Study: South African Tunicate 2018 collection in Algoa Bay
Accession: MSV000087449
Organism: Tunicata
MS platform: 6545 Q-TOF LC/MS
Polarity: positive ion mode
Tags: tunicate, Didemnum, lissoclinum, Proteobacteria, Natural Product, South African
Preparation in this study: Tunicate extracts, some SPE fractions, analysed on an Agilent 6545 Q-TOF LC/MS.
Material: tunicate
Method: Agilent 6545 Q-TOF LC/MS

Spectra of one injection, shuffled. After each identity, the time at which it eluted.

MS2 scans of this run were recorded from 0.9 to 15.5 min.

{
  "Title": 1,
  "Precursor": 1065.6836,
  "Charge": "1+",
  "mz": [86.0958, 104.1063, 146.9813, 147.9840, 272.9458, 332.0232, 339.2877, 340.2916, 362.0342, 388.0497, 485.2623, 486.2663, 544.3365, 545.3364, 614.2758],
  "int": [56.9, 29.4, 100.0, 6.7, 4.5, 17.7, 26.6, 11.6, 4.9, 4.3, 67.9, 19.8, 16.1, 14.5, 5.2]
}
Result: The ion is C52H104N2NaO14P2+. Observed at 2.6 min.
Annotated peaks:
- 86.0958 = C5H12N+
- 104.1063 = C5H14NO+
- 146.9813 = C2H5NaO4P+

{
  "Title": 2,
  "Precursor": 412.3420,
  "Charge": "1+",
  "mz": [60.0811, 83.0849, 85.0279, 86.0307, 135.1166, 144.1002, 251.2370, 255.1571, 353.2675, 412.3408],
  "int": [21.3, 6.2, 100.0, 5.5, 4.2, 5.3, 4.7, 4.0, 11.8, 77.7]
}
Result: Lipid: CAR 17:1 (C24H45NO4, [M+H]+). Double-bond position and branching are not determined. Observed at 2.5 min.
Annotated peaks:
- 60.0811 = C3H10N+
- 83.0849 = C6H11+
- 85.0279 = C4H5O2+
- 135.1166 = C10H15+
- 144.1002 = C7H14NO2+
- 251.2370 = C17H31O+
- 255.1571 = C14H23O4+
- 353.2675 = C21H37O4+ (C3H9N lost)
- 412.3408 = C24H46NO4+ (precursor)

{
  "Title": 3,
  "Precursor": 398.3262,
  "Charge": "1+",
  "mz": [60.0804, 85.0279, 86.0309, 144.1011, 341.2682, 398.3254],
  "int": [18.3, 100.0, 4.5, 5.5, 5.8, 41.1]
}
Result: acylcarnitine; CAR 16:1; C23H43NO4; [M+H]+. Observed at 1.9 min.
Annotated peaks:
- 60.0804 = C3H10N+
- 85.0279 = C4H5O2+
- 144.1011 = C7H14NO2+
- 341.2682 = C20H37O4+ (C3H7N lost)
- 398.3254 = C23H44NO4+ (precursor)

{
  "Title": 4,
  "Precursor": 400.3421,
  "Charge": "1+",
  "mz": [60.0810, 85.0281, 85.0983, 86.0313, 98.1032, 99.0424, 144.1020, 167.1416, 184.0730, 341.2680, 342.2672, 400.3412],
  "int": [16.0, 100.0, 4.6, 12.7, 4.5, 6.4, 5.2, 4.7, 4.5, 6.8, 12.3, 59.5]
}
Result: acylcarnitine; CAR 16:0; C23H45NO4; [M+H]+. Observed at 2.6 min.
Annotated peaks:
- 60.0810 = C3H10N+
- 85.0281 = C4H5O2+
- 144.1020 = C7H14NO2+
- 167.1416 = C11H19O+
- 341.2680 = C20H37O4+ (C3H9N lost)
- 400.3412 = C23H46NO4+ (precursor)

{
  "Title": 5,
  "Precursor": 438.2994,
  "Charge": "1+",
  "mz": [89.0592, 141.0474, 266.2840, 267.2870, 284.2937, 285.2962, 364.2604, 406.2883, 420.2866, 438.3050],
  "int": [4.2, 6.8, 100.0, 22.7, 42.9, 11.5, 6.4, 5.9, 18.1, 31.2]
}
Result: C21H44NO6P, [M+H]+: LPE O-16:1 or an isomer (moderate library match). Observed at 2.5 min.
Annotated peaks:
- 266.2840 = C18H36N+
- 284.2937 = C18H38NO+
- 364.2604 = C18H39NO4P+ (C3H6O2 lost)
- 420.2866 = C21H43NO5P+ (H2O lost)

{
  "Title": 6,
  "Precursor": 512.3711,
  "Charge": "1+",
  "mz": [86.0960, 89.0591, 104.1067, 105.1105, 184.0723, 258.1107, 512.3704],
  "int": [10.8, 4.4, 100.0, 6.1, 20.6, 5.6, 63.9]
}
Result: The ion is C25H55NO7P+. Observed at 2.3 min.
Annotated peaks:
- 86.0960 = C5H12N+
- 104.1067 = C5H14NO+
- 512.3704 = C25H55NO7P+ (precursor)

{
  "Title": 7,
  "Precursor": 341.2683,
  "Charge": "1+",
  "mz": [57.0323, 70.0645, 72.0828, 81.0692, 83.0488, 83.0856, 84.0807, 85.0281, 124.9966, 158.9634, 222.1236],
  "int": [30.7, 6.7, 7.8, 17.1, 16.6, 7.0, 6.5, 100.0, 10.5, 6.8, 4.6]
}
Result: The ion is C20H37O4+. Observed at 2.8 min.
Annotated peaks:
- 57.0323 = C3H5O+
- 81.0692 = C6H9+
- 83.0488 = C5H7O+
- 83.0856 = C6H11+
- 85.0281 = C4H5O2+
